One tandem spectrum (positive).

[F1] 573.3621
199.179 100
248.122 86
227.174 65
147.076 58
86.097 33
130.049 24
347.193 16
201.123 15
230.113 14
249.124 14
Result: C26H49N6O8+; most likely C26H48N6O8 as [M+H]+. No structure assigned. Confidence 0.95. RT 3.3 min.
Fragment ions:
- 86.097: C5H12N+
- 130.049: C5H8NO3+
- 147.076: C5H11N2O3+
- 199.179: C11H23N2O+
- 201.123: C9H17N2O3+
- 227.174: C12H23N2O2+
- 230.113: C9H16N3O4+
- 248.122: C9H18N3O5+
- 347.193: C14H27N4O6+
Candidates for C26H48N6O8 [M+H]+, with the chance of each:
- CCC(C)C(NC(=O)C(N)CC(C)C)C(=O)NC(C(=O)NC(C(=O)NC(CCC(N)=O)C(=O)O)C(C)O)C(C)C, p=0.26
- not listed, p=0.74

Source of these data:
Source given for the study: food metagenome
Mass spectrometer: maXis
Sample metadata: material: beverage; method: C18 reverse phase, positive ESI, maXis Impact HD; extract: ethanol-water
Data set: GFOP - Food - Plate1-26;28
Tags: Food, Global FoodOmics, GFOP, Beverage
